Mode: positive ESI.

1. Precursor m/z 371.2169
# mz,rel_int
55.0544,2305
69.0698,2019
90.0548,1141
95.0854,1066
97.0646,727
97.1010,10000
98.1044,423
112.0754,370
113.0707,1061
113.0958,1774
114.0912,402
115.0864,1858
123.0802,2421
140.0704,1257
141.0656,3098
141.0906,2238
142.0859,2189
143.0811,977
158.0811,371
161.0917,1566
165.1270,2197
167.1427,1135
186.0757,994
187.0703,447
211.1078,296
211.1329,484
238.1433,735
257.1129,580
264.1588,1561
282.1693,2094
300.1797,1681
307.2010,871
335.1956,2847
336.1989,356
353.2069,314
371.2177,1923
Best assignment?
Ion formula probably C18H31N2O6+. This ion alone may not settle the call. Retention time: 198 s.
Annotated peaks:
55.0544 C4H7+
69.0698 C5H9+
90.0548 C3H8NO2+
95.0854 C7H11+
97.0646 C6H9O+
97.1010 C7H13+
113.0707 C5H9N2O+
113.0958 C7H13O+
114.0912 C6H12NO+
115.0864 C5H11N2O+
123.0802 C8H11O+
140.0704 C7H10NO2+
141.0656 C6H9N2O2+
141.0906 C8H13O2+
142.0859 C7H12NO2+
143.0811 C6H11N2O2+
161.0917 C6H13N2O3+
165.1270 C11H17O+
167.1427 C11H19O+
186.0757 C8H12NO4+
187.0703 C7H11N2O4+
211.1329 C12H19O3+
238.1433 C13H20NO3+
257.1129 C11H17N2O5+
264.1588 C15H22NO3+
282.1693 C15H24NO4+ loss of C3H7NO2
300.1797 C15H26NO5+ loss of C3H5NO
307.2010 C17H27N2O3+ loss of CH2O2 + H2O
335.1956 C18H27N2O4+ loss of 2 H2O
371.2177 C18H31N2O6+ (precursor)

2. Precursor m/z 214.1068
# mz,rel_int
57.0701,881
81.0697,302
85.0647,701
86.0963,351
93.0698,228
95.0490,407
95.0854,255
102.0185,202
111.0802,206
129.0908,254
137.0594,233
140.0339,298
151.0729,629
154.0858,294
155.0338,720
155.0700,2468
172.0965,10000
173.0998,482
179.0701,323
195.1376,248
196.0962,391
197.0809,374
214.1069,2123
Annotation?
Composition C10H16NO4+; not identified further. Retention time: 195 s.
Annotated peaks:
57.0701 C4H9+
85.0647 C5H9O+
95.0490 C6H7O+
155.0338 C7H7O4+ loss of C3H9N
155.0700 C8H11O3+ loss of C2H5NO
172.0965 C8H14NO3+ loss of C2H2O
214.1069 C10H16NO4+ (precursor)

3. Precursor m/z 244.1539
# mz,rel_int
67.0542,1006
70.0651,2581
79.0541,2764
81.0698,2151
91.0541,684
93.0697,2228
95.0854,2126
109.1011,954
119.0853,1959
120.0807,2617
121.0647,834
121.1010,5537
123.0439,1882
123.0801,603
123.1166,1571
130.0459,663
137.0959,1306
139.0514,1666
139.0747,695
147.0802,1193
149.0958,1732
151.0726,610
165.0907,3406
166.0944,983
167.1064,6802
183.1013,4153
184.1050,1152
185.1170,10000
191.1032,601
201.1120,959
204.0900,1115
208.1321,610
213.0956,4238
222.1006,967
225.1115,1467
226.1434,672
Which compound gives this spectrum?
Composition C12H22NO4+; not identified further. Retention time: 189 s.
Annotated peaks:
67.0542 C5H7+
79.0541 C6H7+
81.0698 C6H9+
91.0541 C7H7+
93.0697 C7H9+
95.0854 C7H11+
109.1011 C8H13+
119.0853 C9H11+
121.0647 C8H9O+
123.0439 C7H7O2+
123.0801 C8H11O+
123.1166 C9H15+
137.0959 C9H13O+
139.0747 C8H11O2+
147.0802 C10H11O+ loss of C2H11NO3
149.0958 C10H13O+ loss of C2H9NO3
165.0907 C10H13O2+ loss of C2H9NO2
167.1064 C10H15O2+ loss of C2H7NO2
183.1013 C10H15O3+ loss of C2H7NO
185.1170 C10H17O3+ loss of C2H5NO
201.1120 C10H17O4+ loss of C2H5N
208.1321 C12H18NO2+ loss of 2 H2O
226.1434 C12H20NO3+ loss of H2O

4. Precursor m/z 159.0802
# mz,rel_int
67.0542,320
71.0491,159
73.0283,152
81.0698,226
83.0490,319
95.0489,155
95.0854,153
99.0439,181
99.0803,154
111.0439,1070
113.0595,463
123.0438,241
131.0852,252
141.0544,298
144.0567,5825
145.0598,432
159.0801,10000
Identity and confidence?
Likely formula C11H10O ([M+H]+, ion C11H11O+). Retention time: 185 s.
Annotated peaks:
67.0542 C5H7+ loss of C6H4O
83.0490 C5H7O+ loss of C6H4
131.0852 C10H11+ loss of CO
144.0567 C10H8O+•
159.0801 C11H11O+ (precursor)
Candidates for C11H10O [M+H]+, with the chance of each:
2-methoxynaphthalene, COc1ccc2ccccc2c1, p=0.13
1-methoxynaphthalene, COc1cccc2ccccc12, p=0.08
other, p=0.79

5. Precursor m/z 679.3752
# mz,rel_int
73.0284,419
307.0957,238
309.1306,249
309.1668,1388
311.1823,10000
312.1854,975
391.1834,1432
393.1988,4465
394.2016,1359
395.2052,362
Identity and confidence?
No annotation. Retention time: 188 s.

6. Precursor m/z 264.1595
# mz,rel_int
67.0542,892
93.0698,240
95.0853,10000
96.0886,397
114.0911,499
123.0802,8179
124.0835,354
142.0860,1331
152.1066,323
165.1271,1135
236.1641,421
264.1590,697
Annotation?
Composition C15H22NO3+; not identified further. Retention time: 191 s.
Annotated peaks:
67.0542 C5H7+
95.0853 C7H11+
114.0911 C6H12NO+
123.0802 C8H11O+
142.0860 C7H12NO2+
165.1271 C11H17O+ loss of C4H5NO2
236.1641 C14H22NO2+ loss of CO
264.1590 C15H22NO3+ (precursor)

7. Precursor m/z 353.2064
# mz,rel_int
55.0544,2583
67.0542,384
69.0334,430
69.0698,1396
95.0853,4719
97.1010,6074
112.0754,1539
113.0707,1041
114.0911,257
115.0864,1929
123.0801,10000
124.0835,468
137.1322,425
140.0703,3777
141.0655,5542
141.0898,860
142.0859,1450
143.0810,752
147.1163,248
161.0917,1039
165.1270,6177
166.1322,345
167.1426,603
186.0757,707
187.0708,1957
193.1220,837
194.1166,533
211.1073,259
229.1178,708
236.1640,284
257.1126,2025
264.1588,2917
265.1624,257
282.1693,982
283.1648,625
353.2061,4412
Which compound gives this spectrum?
Composition C18H29N2O5+; not identified further. Retention time: 189 s.
Annotated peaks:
55.0544 C4H7+
69.0334 C4H5O+
69.0698 C5H9+
95.0853 C7H11+
97.1010 C7H13+
112.0754 C6H10NO+
113.0707 C5H9N2O+
115.0864 C5H11N2O+
123.0801 C8H11O+
137.1322 C10H17+
140.0703 C7H10NO2+
141.0655 C6H9N2O2+
141.0898 C8H13O2+
142.0859 C7H12NO2+
143.0810 C6H11N2O2+
161.0917 C6H13N2O3+
165.1270 C11H17O+
167.1426 C11H19O+
186.0757 C8H12NO4+
187.0708 C7H11N2O4+
193.1220 C12H17O2+
194.1166 C11H16NO2+
229.1178 C10H17N2O4+
257.1126 C11H17N2O5+ loss of C7H12
264.1588 C15H22NO3+ loss of C3H7NO2
282.1693 C15H24NO4+ loss of C3H5NO
283.1648 C14H23N2O4+ loss of C4H6O
353.2061 C18H29N2O5+ (precursor)

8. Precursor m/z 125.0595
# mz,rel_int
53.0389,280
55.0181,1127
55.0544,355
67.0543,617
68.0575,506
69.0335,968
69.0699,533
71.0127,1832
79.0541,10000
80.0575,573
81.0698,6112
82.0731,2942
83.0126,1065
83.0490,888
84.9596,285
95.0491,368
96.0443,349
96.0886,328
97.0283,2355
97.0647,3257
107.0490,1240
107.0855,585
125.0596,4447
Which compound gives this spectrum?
Composition C7H9O2+; not identified further. Retention time: 198 s.
Annotated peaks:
55.0181 C3H3O+ loss of C4H6O
67.0543 C5H7+ loss of C2H2O2
69.0335 C4H5O+ loss of C3H4O
69.0699 C5H9+ loss of C2O2
71.0127 C3H3O2+ loss of C4H6
79.0541 C6H7+ loss of CH2O2
81.0698 C6H9+ loss of CO2
83.0126 C4H3O2+ loss of C3H6
83.0490 C5H7O+ loss of C2H2O
97.0283 C5H5O2+ loss of C2H4
97.0647 C6H9O+ loss of CO
107.0490 C7H7O+ loss of H2O
125.0596 C7H9O2+ (precursor)

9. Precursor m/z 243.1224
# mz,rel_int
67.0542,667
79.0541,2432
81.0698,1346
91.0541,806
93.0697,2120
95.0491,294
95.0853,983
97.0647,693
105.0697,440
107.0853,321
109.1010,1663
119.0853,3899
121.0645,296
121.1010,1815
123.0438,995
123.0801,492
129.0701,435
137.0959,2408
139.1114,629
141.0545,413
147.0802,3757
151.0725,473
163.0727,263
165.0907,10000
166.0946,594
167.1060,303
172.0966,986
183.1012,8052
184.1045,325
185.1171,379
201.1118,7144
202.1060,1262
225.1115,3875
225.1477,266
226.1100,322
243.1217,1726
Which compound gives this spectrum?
Likely formula C12H18O5 ([M+H]+, ion C12H19O5+). Retention time: 198 s.
Annotated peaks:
67.0542 C5H7+
79.0541 C6H7+
81.0698 C6H9+
91.0541 C7H7+
93.0697 C7H9+
95.0853 C7H11+
97.0647 C6H9O+
105.0697 C8H9+
109.1010 C8H13+
119.0853 C9H11+
123.0438 C7H7O2+
123.0801 C8H11O+
129.0701 C10H9+
137.0959 C9H13O+
139.1114 C9H15O+
141.0545 C7H9O3+
147.0802 C10H11O+ loss of C2H8O4
165.0907 C10H13O2+ loss of C2H6O3
183.1012 C10H15O3+ loss of C2H4O2
201.1118 C10H17O4+ loss of C2H2O
225.1115 C12H17O4+ loss of H2O
243.1217 C12H19O5+ (precursor)

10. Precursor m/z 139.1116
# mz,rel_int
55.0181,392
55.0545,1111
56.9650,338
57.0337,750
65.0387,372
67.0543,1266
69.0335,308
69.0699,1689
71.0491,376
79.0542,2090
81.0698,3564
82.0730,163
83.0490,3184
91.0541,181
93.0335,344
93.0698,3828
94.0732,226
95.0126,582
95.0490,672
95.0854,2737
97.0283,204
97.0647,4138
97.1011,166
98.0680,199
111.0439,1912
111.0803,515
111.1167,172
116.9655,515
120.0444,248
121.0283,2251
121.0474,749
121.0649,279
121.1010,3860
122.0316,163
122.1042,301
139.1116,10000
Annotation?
Composition C9H15O+; not identified further. Retention time: 186 s.
Annotated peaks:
55.0181 C3H3O+ loss of C6H12
55.0545 C4H7+ loss of C5H8O
57.0337 C3H5O+ loss of C6H10
65.0387 C5H5+ loss of C4H10O
67.0543 C5H7+ loss of C4H8O
69.0335 C4H5O+ loss of C5H10
69.0699 C5H9+ loss of C4H6O
71.0491 C4H7O+ loss of C5H8
79.0542 C6H7+ loss of C3H8O
81.0698 C6H9+ loss of C3H6O
83.0490 C5H7O+ loss of C4H8
91.0541 C7H7+ loss of C2H8O
93.0698 C7H9+ loss of C2H6O
95.0490 C6H7O+ loss of C3H8
95.0854 C7H11+ loss of C2H4O
97.0647 C6H9O+ loss of C3H6
97.1011 C7H13+ loss of C2H2O
111.0803 C7H11O+ loss of C2H4
111.1167 C8H15+ loss of CO
139.1116 C9H15O+ (precursor)

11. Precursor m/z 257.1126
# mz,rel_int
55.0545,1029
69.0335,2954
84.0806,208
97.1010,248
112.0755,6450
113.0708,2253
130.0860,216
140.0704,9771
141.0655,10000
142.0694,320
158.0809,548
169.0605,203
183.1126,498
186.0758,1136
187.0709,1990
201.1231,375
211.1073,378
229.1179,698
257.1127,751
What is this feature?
Composition C11H17N2O5+; not identified further. Retention time: 190 s.
Annotated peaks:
55.0545 C4H7+
69.0335 C4H5O+
112.0755 C6H10NO+
113.0708 C5H9N2O+
140.0704 C7H10NO2+
141.0655 C6H9N2O2+
158.0809 C7H12NO3+ loss of C4H5NO2
183.1126 C9H15N2O2+ loss of C2H2O3
186.0758 C8H12NO4+ loss of C3H5NO
187.0709 C7H11N2O4+ loss of C4H6O
229.1179 C10H17N2O4+ loss of CO
257.1127 C11H17N2O5+ (precursor)

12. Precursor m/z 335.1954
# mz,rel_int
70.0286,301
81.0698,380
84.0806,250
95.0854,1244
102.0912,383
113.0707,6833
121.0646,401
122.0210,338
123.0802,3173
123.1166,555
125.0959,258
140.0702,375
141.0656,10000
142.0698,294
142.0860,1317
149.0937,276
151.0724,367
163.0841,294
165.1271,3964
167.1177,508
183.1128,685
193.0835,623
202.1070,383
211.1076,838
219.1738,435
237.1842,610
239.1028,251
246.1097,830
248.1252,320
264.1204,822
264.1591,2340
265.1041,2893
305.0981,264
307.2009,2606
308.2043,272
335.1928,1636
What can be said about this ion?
Composition C18H27N2O4+; not identified further. Class: Carboxylic acids and derivatives. Retention time: 200 s.
Annotated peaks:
95.0854 C7H11+
113.0707 C5H9N2O+
121.0646 C8H9O+
123.0802 C8H11O+
123.1166 C9H15+
141.0656 C6H9N2O2+
142.0860 C7H12NO2+
165.1271 C11H17O+
167.1177 C9H15N2O+
183.1128 C9H15N2O2+
211.1076 C10H15N2O3+
219.1738 C15H23O+
237.1842 C15H25O2+ loss of C3H2N2O2
264.1591 C15H22NO3+ loss of C3H5NO
307.2009 C17H27N2O3+ loss of CO
335.1928 C18H27N2O4+ (precursor)

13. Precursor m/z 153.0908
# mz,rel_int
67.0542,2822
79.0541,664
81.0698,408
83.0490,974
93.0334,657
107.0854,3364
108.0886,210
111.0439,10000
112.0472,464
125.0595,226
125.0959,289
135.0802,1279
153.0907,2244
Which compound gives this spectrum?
Composition C9H13O2+; not identified further. Retention time: 186 s.
Annotated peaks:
67.0542 C5H7+ loss of C4H6O2
79.0541 C6H7+ loss of C3H6O2
81.0698 C6H9+ loss of C3H4O2
83.0490 C5H7O+ loss of C4H6O
93.0334 C6H5O+ loss of C3H8O
107.0854 C8H11+ loss of CH2O2
111.0439 C6H7O2+ loss of C3H6
135.0802 C9H11O+ loss of H2O
153.0907 C9H13O2+ (precursor)

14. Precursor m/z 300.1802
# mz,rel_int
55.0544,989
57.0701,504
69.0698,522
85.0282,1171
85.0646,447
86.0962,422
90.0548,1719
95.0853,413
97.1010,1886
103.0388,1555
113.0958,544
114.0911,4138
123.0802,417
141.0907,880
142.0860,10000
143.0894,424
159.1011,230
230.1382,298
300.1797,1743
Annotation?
Composition C15H26NO5+; not identified further. Class: Carboxylic acids and derivatives. Retention time: 190 s.
Annotated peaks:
55.0544 C4H7+
57.0701 C4H9+
69.0698 C5H9+
85.0282 C4H5O2+
85.0646 C5H9O+
86.0962 C5H12N+
90.0548 C3H8NO2+
95.0853 C7H11+
97.1010 C7H13+
103.0388 C4H7O3+
113.0958 C7H13O+
114.0911 C6H12NO+
123.0802 C8H11O+
141.0907 C8H13O2+
142.0860 C7H12NO2+
300.1797 C15H26NO5+ (precursor)

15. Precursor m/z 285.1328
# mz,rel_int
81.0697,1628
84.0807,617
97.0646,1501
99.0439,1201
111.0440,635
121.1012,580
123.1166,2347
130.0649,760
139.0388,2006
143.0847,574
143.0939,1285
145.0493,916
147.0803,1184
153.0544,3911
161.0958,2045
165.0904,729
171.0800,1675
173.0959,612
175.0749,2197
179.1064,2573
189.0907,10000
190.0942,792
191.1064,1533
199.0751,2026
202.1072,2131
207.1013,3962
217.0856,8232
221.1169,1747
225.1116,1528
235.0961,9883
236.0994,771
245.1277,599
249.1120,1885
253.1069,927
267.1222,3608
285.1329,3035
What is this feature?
Likely formula C14H20O6 ([M+H]+, ion C14H21O6+). Retention time: 188 s.
Annotated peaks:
81.0697 C6H9+
97.0646 C6H9O+
99.0439 C5H7O2+
111.0440 C6H7O2+
123.1166 C9H15+
139.0388 C7H7O3+
143.0847 C11H11+
145.0493 C6H9O4+
147.0803 C10H11O+
153.0544 C8H9O3+
161.0958 C11H13O+
165.0904 C10H13O2+
171.0800 C12H11O+
173.0959 C12H13O+
175.0749 C11H11O2+
179.1064 C11H15O2+
189.0907 C12H13O2+ loss of C2H8O4
191.1064 C12H15O2+ loss of C2H6O4
199.0751 C13H11O2+ loss of CH10O4
207.1013 C12H15O3+ loss of C2H6O3
217.0856 C13H13O3+ loss of CH8O3
221.1169 C13H17O3+ loss of CH2O2 + H2O
225.1116 C12H17O4+ loss of C2H4O2
235.0961 C13H15O4+ loss of CH6O2
249.1120 C14H17O4+ loss of 2 H2O
253.1069 C13H17O5+ loss of CH4O
267.1222 C14H19O5+ loss of H2O
285.1329 C14H21O6+ (precursor)

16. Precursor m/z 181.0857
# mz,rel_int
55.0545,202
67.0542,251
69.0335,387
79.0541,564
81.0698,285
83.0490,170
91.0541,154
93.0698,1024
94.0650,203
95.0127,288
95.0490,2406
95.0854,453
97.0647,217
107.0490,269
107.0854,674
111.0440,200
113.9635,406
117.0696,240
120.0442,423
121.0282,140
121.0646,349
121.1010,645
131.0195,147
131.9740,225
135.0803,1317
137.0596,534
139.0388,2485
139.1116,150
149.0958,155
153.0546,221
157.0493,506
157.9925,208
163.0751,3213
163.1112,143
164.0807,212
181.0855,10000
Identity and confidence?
Composition C10H13O3+; not identified further. Retention time: 196 s.
Annotated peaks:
55.0545 C4H7+
67.0542 C5H7+
69.0335 C4H5O+
79.0541 C6H7+
81.0698 C6H9+
83.0490 C5H7O+ loss of C5H6O2
91.0541 C7H7+ loss of C3H6O3
93.0698 C7H9+ loss of C3H4O3
95.0127 C5H3O2+ loss of C5H10O
95.0490 C6H7O+ loss of C4H6O2
95.0854 C7H11+ loss of C3H2O3
97.0647 C6H9O+ loss of C4H4O2
107.0490 C7H7O+ loss of C3H6O2
107.0854 C8H11+ loss of C2H2O3
111.0440 C6H7O2+ loss of C4H6O
117.0696 C9H9+ loss of CH2O2 + H2O
121.0282 C7H5O2+ loss of C3H8O
121.0646 C8H9O+ loss of C2H4O2
135.0803 C9H11O+ loss of CH2O2
137.0596 C8H9O2+ loss of C2H4O
139.0388 C7H7O3+ loss of C3H6
153.0546 C8H9O3+ loss of C2H4
163.0751 C10H11O2+ loss of H2O
181.0855 C10H13O3+ (precursor)

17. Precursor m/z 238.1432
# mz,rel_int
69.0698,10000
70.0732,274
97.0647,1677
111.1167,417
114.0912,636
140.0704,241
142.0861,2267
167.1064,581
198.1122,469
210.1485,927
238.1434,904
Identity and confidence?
Composition C13H20NO3+; not identified further. Retention time: 190 s.
Annotated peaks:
69.0698 C5H9+
97.0647 C6H9O+
111.1167 C8H15+
114.0912 C6H12NO+
142.0861 C7H12NO2+ loss of C6H8O
167.1064 C10H15O2+ loss of C3H5NO
198.1122 C10H16NO3+ loss of C3H4
210.1485 C12H20NO2+ loss of CO
238.1434 C13H20NO3+ (precursor)

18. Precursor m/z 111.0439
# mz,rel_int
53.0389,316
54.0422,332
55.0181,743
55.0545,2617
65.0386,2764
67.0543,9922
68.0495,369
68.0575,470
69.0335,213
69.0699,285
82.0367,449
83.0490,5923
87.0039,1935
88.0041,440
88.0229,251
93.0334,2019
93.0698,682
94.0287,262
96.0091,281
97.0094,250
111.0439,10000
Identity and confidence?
Composition C6H7O2+; not identified further. Co-elutes with scan 13, which gives this ion as a fragment: possibly formed in the source. Retention time: 185 s.
Annotated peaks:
55.0181 C3H3O+ loss of C3H4O
55.0545 C4H7+ loss of C2O2
65.0386 C5H5+ loss of CH2O2
67.0543 C5H7+ loss of CO2
83.0490 C5H7O+ loss of CO
93.0334 C6H5O+ loss of H2O
111.0439 C6H7O2+ (precursor)

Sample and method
Organism or sample type: Alternaria
Mass spectrometer: Q Exactive
Preparation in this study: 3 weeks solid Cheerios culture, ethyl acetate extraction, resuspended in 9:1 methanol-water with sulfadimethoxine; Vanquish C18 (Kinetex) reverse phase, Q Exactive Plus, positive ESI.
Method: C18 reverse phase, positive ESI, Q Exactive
Material: fungal culture extract
Extract: ethyl acetate
Time: 3 weeks
Title: Chemical and Genetic Fungal Diversity
MassIVE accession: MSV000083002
